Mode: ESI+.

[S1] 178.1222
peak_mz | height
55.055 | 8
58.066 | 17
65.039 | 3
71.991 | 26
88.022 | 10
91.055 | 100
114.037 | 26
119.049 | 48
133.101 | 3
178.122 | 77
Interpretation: The ion is C11H16NO+. tR 12.8 min.
Fragment ions: 55.055 C4H7+; 58.066 C3H8N+; 91.055 C7H7+ loss of C4H9NO; 119.049 C8H7O+ loss of C3H9N; 178.122 C11H16NO+ precursor
Possible structures for C11H16NO [M]+ (probability): trimethyl-(2-oxo-1-phenylethyl)azanium, C[N+](C)(C)C(C=O)c1ccccc1, p=0.09; (4-formylphenyl)methyl-trimethylazanium, C[N+](C)(C)Cc1ccc(C=O)cc1, p=0.09; trimethyl(phenacyl)azanium, C[N+](C)(C)CC(=O)c1ccccc1, p=0.07; none of these, p=0.75

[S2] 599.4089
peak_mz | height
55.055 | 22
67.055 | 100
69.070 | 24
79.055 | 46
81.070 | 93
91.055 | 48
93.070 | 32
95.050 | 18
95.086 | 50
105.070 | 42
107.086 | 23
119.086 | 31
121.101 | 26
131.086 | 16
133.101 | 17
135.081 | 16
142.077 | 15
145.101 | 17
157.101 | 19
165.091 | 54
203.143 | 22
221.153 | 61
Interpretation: The ion is C40H55O4+. tR 13.1 min.
Fragment ions: 55.055 C4H7+; 67.055 C5H7+; 69.070 C5H9+; 79.055 C6H7+; 81.070 C6H9+; 91.055 C7H7+; 93.070 C7H9+; 95.050 C6H7O+; 95.086 C7H11+; 105.070 C8H9+; 107.086 C8H11+; 119.086 C9H11+; 121.101 C9H13+; 131.086 C10H11+; 133.101 C10H13+; 135.081 C9H11O+; 142.077 C11H10+•; 145.101 C11H13+; 157.101 C12H13+; 165.091 C10H13O2+; 203.143 C14H19O+; 221.153 C14H21O2+

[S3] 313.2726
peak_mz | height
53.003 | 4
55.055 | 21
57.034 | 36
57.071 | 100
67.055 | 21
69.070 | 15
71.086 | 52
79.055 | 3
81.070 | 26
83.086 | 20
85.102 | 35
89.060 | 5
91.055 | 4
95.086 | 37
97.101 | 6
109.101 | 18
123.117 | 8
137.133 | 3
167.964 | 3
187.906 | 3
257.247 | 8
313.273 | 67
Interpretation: The ion is C19H37O3+. Class: Glycerolipids. tR 13.0 min.
Fragment ions: 53.003 C3HO+; 55.055 C4H7+; 57.034 C3H5O+; 57.071 C4H9+; 67.055 C5H7+; 69.070 C5H9+; 71.086 C5H11+; 81.070 C6H9+; 83.086 C6H11+; 85.102 C6H13+; 91.055 C7H7+; 95.086 C7H11+; 97.101 C7H13+; 109.101 C8H13+; 123.117 C9H15+; 313.273 C19H37O3+ precursor

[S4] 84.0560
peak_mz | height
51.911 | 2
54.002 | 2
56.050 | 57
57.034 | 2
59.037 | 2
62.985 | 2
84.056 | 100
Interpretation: No annotation. tR 13.1 min.

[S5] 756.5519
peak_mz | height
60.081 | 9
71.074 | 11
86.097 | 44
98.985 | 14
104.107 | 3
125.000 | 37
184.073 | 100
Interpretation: Lipid: PC 34:3 (C42H78NO8P, [M+H]+). tR 13.2 min.
Fragment ions: 60.081 C3H10N+; 86.097 C5H12N+; 98.985 H4O4P+; 125.000 C2H6O4P+; 184.073 C5H15NO4P+

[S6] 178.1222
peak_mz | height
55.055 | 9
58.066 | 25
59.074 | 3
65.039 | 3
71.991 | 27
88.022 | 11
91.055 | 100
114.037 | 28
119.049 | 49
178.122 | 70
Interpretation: The ion is C11H16NO+. tR 13.1 min.
Fragment ions: 55.055 C4H7+; 58.066 C3H8N+; 91.055 C7H7+ loss of C4H9NO; 119.049 C8H7O+ loss of C3H9N; 178.122 C11H16NO+ precursor
Possible structures for C11H16NO [M]+ (probability): trimethyl-(2-oxo-1-phenylethyl)azanium, C[N+](C)(C)C(C=O)c1ccccc1, p=0.09; (4-formylphenyl)methyl-trimethylazanium, C[N+](C)(C)Cc1ccc(C=O)cc1, p=0.09; trimethyl(phenacyl)azanium, C[N+](C)(C)CC(=O)c1ccccc1, p=0.07; none of these, p=0.75

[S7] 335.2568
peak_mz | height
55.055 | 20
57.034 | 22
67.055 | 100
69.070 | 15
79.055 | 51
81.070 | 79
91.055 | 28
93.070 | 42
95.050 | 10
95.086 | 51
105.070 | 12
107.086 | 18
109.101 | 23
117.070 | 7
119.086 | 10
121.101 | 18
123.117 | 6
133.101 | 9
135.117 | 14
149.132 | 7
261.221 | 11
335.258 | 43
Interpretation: The ion is C21H35O3+. tR 13.2 min.
Fragment ions: 55.055 C4H7+; 57.034 C3H5O+; 67.055 C5H7+; 69.070 C5H9+; 79.055 C6H7+; 81.070 C6H9+; 91.055 C7H7+; 93.070 C7H9+; 95.050 C6H7O+; 95.086 C7H11+; 105.070 C8H9+; 107.086 C8H11+; 109.101 C8H13+; 117.070 C9H9+; 119.086 C9H11+; 121.101 C9H13+; 123.117 C9H15+; 133.101 C10H13+; 135.117 C10H15+; 149.132 C11H17+; 261.221 C18H29O+ loss of C3H6O2; 335.258 C21H35O3+ precursor

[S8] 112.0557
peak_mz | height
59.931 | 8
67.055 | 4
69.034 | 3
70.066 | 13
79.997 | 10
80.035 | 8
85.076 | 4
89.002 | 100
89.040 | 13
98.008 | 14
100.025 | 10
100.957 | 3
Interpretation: No annotation. tR 13.1 min.

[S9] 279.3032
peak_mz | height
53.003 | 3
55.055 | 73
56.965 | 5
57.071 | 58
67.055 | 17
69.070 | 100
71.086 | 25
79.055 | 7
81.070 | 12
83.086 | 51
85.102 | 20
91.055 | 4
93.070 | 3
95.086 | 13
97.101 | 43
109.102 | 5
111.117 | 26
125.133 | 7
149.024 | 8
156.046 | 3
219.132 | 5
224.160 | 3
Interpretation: The ion is C20H39+. tR 12.9 min.
Fragment ions: 55.055 C4H7+; 57.071 C4H9+; 67.055 C5H7+; 69.070 C5H9+; 71.086 C5H11+; 81.070 C6H9+; 83.086 C6H11+; 85.102 C6H13+; 95.086 C7H11+; 97.101 C7H13+; 109.102 C8H13+; 111.117 C8H15+; 125.133 C9H17+

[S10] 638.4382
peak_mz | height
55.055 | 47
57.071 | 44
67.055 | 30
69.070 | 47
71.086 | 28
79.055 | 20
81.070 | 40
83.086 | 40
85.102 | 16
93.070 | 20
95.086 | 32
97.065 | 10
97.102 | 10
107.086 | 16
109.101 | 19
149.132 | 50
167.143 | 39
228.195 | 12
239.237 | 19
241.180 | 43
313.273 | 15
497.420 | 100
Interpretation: The ion is C32H65NO9P+. Class: Glycerophospholipids. tR 13.1 min.
Fragment ions: 55.055 C4H7+; 57.071 C4H9+; 67.055 C5H7+; 69.070 C5H9+; 71.086 C5H11+; 79.055 C6H7+; 81.070 C6H9+; 83.086 C6H11+; 85.102 C6H13+; 93.070 C7H9+; 95.086 C7H11+; 97.065 C6H9O+; 97.102 C7H13+; 107.086 C8H11+; 109.101 C8H13+; 149.132 C11H17+; 167.143 C11H19O+; 239.237 C16H31O+; 241.180 C14H25O3+; 313.273 C19H37O3+; 497.420 C30H57O5+

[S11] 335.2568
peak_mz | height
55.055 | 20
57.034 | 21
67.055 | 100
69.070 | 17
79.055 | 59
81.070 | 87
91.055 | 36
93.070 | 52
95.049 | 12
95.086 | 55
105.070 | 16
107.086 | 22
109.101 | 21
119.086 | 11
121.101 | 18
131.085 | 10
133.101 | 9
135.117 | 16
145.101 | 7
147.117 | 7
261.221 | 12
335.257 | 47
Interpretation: The ion is C21H35O3+. tR 13.0 min.
Fragment ions: 55.055 C4H7+; 57.034 C3H5O+; 67.055 C5H7+; 69.070 C5H9+; 79.055 C6H7+; 81.070 C6H9+; 91.055 C7H7+; 93.070 C7H9+; 95.049 C6H7O+; 95.086 C7H11+; 105.070 C8H9+; 107.086 C8H11+; 109.101 C8H13+; 119.086 C9H11+; 121.101 C9H13+; 131.085 C10H11+; 133.101 C10H13+; 135.117 C10H15+; 145.101 C11H13+; 147.117 C11H15+; 261.221 C18H29O+ loss of C3H6O2; 335.257 C21H35O3+ precursor

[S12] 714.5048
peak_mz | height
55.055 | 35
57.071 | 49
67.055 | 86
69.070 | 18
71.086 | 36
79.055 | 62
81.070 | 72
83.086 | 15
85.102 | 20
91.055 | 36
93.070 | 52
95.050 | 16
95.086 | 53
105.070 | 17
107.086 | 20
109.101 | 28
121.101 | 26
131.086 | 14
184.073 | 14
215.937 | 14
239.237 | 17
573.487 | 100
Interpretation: The ion is C39H73NO8P+. tR 13.0 min.
Fragment ions: 55.055 C4H7+; 57.071 C4H9+; 67.055 C5H7+; 69.070 C5H9+; 71.086 C5H11+; 79.055 C6H7+; 81.070 C6H9+; 83.086 C6H11+; 85.102 C6H13+; 91.055 C7H7+; 93.070 C7H9+; 95.050 C6H7O+; 95.086 C7H11+; 105.070 C8H9+; 107.086 C8H11+; 109.101 C8H13+; 121.101 C9H13+; 131.086 C10H11+; 184.073 C5H15NO4P+; 239.237 C16H31O+; 573.487 C37H65O4+

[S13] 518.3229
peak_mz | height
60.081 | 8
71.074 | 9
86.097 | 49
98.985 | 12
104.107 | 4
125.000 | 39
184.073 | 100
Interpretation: [M+H]+ of LPC 18:3, C26H48NO7P (rule-based lipid annotation). Double-bond position and branching are not determined. tR 13.0 min.
Fragment ions: 60.081 C3H10N+; 86.097 C5H12N+; 98.985 H4O4P+; 125.000 C2H6O4P+; 184.073 C5H15NO4P+

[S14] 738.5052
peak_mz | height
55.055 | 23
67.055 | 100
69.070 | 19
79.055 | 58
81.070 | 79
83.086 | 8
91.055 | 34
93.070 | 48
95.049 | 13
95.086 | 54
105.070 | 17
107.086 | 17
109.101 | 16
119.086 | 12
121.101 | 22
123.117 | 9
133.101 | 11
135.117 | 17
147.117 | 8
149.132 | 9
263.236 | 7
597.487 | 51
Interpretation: Level 3: PE 36:5 | C41H72NO8P | [M+H]+. tR 13.2 min.
Fragment ions: 55.055 C4H7+; 67.055 C5H7+; 69.070 C5H9+; 79.055 C6H7+; 81.070 C6H9+; 83.086 C6H11+; 91.055 C7H7+; 93.070 C7H9+; 95.049 C6H7O+; 95.086 C7H11+; 105.070 C8H9+; 107.086 C8H11+; 109.101 C8H13+; 119.086 C9H11+; 121.101 C9H13+; 123.117 C9H15+; 133.101 C10H13+; 135.117 C10H15+; 147.117 C11H15+; 149.132 C11H17+

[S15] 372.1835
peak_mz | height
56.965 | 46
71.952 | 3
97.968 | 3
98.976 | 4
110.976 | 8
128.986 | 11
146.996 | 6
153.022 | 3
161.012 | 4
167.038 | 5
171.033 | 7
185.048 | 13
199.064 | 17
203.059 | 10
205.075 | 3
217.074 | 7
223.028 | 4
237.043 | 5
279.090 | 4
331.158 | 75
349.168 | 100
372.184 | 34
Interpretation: No annotation. tR 13.2 min.

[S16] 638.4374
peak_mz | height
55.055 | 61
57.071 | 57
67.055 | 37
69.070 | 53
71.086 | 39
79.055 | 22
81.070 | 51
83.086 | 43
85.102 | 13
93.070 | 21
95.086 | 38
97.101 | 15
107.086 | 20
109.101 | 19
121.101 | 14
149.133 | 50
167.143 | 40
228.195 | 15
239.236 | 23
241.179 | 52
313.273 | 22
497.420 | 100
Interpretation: The ion is C32H65NO9P+. Class: Glycerophospholipids. tR 12.9 min.
Fragment ions: 55.055 C4H7+; 57.071 C4H9+; 67.055 C5H7+; 69.070 C5H9+; 71.086 C5H11+; 79.055 C6H7+; 81.070 C6H9+; 83.086 C6H11+; 85.102 C6H13+; 93.070 C7H9+; 95.086 C7H11+; 97.101 C7H13+; 107.086 C8H11+; 109.101 C8H13+; 121.101 C9H13+; 149.133 C11H17+; 167.143 C11H19O+; 497.420 C30H57O5+

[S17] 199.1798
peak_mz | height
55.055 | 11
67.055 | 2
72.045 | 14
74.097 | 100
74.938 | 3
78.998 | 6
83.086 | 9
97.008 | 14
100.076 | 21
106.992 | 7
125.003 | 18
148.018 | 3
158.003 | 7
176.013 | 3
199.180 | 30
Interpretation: Ion C11H23N2O+, likely [M+H]+ of C11H22N2O; structure open. Class: Organic carbonic acids and derivatives. tR 12.8 min.
Fragment ions: 55.055 C4H7+; 72.045 C3H6NO+; 74.097 C4H12N+; 83.086 C6H11+; 100.076 C5H10NO+ loss of C6H13N; 199.180 C11H23N2O+ precursor
Possible structures for C11H22N2O [M+H]+ (probability): 3-cyclohexyl-1,1-diethylurea, CCN(CC)C(=O)NC1CCCCC1, p=0.20; none of these, p=0.80

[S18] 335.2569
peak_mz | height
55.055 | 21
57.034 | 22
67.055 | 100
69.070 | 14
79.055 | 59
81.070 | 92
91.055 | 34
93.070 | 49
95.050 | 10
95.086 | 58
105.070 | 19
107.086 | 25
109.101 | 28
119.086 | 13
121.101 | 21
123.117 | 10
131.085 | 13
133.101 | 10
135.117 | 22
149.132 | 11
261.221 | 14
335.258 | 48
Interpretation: The ion is C21H35O3+. tR 13.4 min.
Fragment ions: 55.055 C4H7+; 57.034 C3H5O+; 67.055 C5H7+; 69.070 C5H9+; 79.055 C6H7+; 81.070 C6H9+; 91.055 C7H7+; 93.070 C7H9+; 95.050 C6H7O+; 95.086 C7H11+; 105.070 C8H9+; 107.086 C8H11+; 109.101 C8H13+; 119.086 C9H11+; 121.101 C9H13+; 123.117 C9H15+; 131.085 C10H11+; 133.101 C10H13+; 135.117 C10H15+; 149.132 C11H17+; 335.258 C21H35O3+ precursor

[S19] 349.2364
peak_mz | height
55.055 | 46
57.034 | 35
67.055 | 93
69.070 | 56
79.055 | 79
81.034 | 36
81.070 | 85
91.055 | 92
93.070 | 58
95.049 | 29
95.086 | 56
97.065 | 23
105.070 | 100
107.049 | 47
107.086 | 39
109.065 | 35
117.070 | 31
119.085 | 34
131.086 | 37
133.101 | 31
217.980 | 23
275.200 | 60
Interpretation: The ion is C21H33O4+. tR 13.0 min.
Fragment ions: 55.055 C4H7+; 57.034 C3H5O+; 67.055 C5H7+; 69.070 C5H9+; 79.055 C6H7+; 81.034 C5H5O+; 81.070 C6H9+; 91.055 C7H7+; 93.070 C7H9+; 95.049 C6H7O+; 95.086 C7H11+; 97.065 C6H9O+; 105.070 C8H9+; 107.049 C7H7O+; 107.086 C8H11+; 109.065 C7H9O+; 117.070 C9H9+; 119.085 C9H11+; 131.086 C10H11+; 133.101 C10H13+

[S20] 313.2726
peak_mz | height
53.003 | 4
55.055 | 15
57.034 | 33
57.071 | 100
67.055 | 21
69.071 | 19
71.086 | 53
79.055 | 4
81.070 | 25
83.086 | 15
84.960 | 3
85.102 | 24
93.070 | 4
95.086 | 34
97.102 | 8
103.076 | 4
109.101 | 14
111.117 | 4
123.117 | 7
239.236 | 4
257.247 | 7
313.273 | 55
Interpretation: The ion is C19H37O3+. tR 13.2 min.
Fragment ions: 55.055 C4H7+; 57.034 C3H5O+; 57.071 C4H9+; 67.055 C5H7+; 69.071 C5H9+; 71.086 C5H11+; 81.070 C6H9+; 83.086 C6H11+; 85.102 C6H13+; 93.070 C7H9+; 95.086 C7H11+; 97.102 C7H13+; 109.101 C8H13+; 123.117 C9H15+; 257.247 C16H33O2+ loss of C3H4O; 313.273 C19H37O3+ precursor

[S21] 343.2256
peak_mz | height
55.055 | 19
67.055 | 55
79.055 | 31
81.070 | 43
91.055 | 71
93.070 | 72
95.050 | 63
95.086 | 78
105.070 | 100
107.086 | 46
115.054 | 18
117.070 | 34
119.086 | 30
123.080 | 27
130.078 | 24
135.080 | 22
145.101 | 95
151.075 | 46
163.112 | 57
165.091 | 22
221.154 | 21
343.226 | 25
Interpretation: The ion is C22H31O3+. tR 13.3 min.
Fragment ions: 55.055 C4H7+; 67.055 C5H7+; 79.055 C6H7+; 81.070 C6H9+; 91.055 C7H7+; 93.070 C7H9+; 95.050 C6H7O+; 95.086 C7H11+; 105.070 C8H9+; 107.086 C8H11+; 115.054 C9H7+; 117.070 C9H9+; 119.086 C9H11+; 123.080 C8H11O+; 130.078 C10H10+•; 135.080 C9H11O+; 145.101 C11H13+; 151.075 C9H11O2+; 163.112 C11H15O+; 165.091 C10H13O2+; 221.154 C14H21O2+; 343.226 C22H31O3+ precursor

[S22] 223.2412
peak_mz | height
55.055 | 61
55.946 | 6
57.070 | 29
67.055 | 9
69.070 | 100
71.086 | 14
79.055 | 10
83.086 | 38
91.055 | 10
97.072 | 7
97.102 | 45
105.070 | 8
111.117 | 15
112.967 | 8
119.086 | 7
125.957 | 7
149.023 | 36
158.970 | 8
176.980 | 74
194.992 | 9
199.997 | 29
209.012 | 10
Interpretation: The ion is C16H31+. tR 12.9 min.
Fragment ions: 55.055 C4H7+; 57.070 C4H9+; 67.055 C5H7+; 69.070 C5H9+; 71.086 C5H11+; 83.086 C6H11+; 97.102 C7H13+; 111.117 C8H15+

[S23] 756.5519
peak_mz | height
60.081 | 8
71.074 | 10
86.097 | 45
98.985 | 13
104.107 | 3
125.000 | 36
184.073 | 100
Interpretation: [M+H]+ of PC 34:3, C42H78NO8P (rule-based lipid annotation). Sum composition; the individual chains are not resolved. tR 13.0 min.
Fragment ions: 60.081 C3H10N+; 86.097 C5H12N+; 98.985 H4O4P+; 125.000 C2H6O4P+; 184.073 C5H15NO4P+

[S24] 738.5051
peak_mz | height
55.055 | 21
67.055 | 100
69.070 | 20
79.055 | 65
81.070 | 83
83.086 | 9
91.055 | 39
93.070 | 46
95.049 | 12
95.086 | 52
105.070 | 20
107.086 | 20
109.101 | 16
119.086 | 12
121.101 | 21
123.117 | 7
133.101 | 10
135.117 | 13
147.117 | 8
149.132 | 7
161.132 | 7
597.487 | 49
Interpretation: PE 36:5, C41H72NO8P, [M+H]+; phosphatidylethanolamine by its class-specific fragments. tR 13.0 min.
Fragment ions: 55.055 C4H7+; 67.055 C5H7+; 69.070 C5H9+; 79.055 C6H7+; 81.070 C6H9+; 83.086 C6H11+; 91.055 C7H7+; 93.070 C7H9+; 95.049 C6H7O+; 95.086 C7H11+; 105.070 C8H9+; 107.086 C8H11+; 109.101 C8H13+; 119.086 C9H11+; 121.101 C9H13+; 123.117 C9H15+; 133.101 C10H13+; 135.117 C10H15+; 147.117 C11H15+; 149.132 C11H17+; 161.132 C12H17+

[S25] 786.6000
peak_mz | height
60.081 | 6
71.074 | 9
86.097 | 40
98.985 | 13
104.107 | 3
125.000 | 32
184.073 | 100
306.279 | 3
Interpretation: Level 3: PC 36:2 | C44H84NO8P | [M+H]+. Only the total of carbons and double bonds is known. tR 13.3 min.
Fragment ions: 60.081 C3H10N+; 86.097 C5H12N+; 98.985 H4O4P+; 125.000 C2H6O4P+; 184.073 C5H15NO4P+

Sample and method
Sample origin: Arabidopsis thaliana
Instrument: Q Exactive
Run details: genotype: sulfotransferase 2a mutant; extract: methanol-water (1:1); method: C18 reverse phase, positive ESI, Q Exactive; setting: ambient light; time: 0 h after wounding; material: leaves; treatment: wounding
Data set: Athaliana WT mutant 0-6h positive mode
